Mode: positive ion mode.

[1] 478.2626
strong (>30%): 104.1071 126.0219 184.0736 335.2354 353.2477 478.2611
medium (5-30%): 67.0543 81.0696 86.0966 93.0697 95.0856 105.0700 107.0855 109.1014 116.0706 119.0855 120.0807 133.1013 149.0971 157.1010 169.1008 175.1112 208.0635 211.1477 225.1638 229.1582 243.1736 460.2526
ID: Formula only (level 4): ion C26H40NO5S+; adduct uncertain. Observed at 5.2 min.
Peaks: 67.0543: C5H7+; 81.0696: C6H9+; 86.0966: C5H12N+; 93.0697: C7H9+; 95.0856: C7H11+; 104.1071: C5H14NO+; 105.0700: C8H9+; 107.0855: C8H11+; 109.1014: C8H13+; 116.0706: C5H10NO2+; 119.0855: C9H11+; 120.0807: C8H10N+; 126.0219: C2H8NO3S+; 133.1013: C10H13+; 157.1010: C12H13+; 169.1008: C13H13+; 175.1112: C12H15O+; 184.0736: C9H12O4+•; 208.0635: C7H14NO4S+; 211.1477: C16H19+; 225.1638: C17H21+; 229.1582: C16H21O+; 243.1736: C17H23O+; 335.2354: C24H31O+; 353.2477: C24H33O2+; 460.2526: C26H38NO4S+ (loss of H2O); 478.2611: C26H40NO5S+ precursor

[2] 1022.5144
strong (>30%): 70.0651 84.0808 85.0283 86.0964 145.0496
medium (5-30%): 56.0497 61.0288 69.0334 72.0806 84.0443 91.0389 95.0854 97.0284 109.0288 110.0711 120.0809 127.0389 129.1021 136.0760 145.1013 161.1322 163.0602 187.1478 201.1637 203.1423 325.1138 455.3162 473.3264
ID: Ion formula C48H80NO22+; adduct and structure open. Confidence 1.00. Observed at 5.3 min.
Peaks: 61.0288: C2H5O2+; 69.0334: C4H5O+; 85.0283: C4H5O2+; 91.0389: C3H7O3+; 95.0854: C7H11+; 97.0284: C5H5O2+; 109.0288: C6H5O2+; 127.0389: C6H7O3+; 145.0496: C6H9O4+; 145.1013: C11H13+; 161.1322: C12H17+; 163.0602: C6H11O5+; 187.1478: C14H19+; 201.1637: C15H21+; 203.1423: C14H19O+; 325.1138: C12H21O10+; 455.3162: C29H43O4+; 473.3264: C29H45O5+

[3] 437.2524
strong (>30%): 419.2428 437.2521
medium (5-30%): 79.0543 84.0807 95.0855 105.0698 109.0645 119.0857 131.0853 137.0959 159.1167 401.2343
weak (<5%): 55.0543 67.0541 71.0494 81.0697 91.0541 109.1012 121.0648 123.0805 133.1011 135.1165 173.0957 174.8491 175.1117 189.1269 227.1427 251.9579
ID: The ion is best explained as C24H37O7+. Observed at 5.4 min.
Peaks: 55.0543: C4H7+; 67.0541: C5H7+; 71.0494: C4H7O+; 79.0543: C6H7+; 81.0697: C6H9+; 91.0541: C7H7+; 95.0855: C7H11+; 105.0698: C8H9+; 109.0645: C7H9O+; 109.1012: C8H13+; 119.0857: C9H11+; 121.0648: C8H9O+; 123.0805: C8H11O+; 131.0853: C10H11+; 133.1011: C10H13+; 135.1165: C10H15+; 137.0959: C9H13O+; 159.1167: C12H15+; 173.0957: C12H13O+; 175.1117: C12H15O+; 189.1269: C13H17O+; 227.1427: C16H19O+; 419.2428: C24H35O6+ (loss of H2O); 437.2521: C24H37O7+ precursor

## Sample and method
Organism: Mus musculus
Mass spectrometer: Q Exactive
This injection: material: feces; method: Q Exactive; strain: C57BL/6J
Data set: Hyperglycemic Gut Antibiotic Resilience
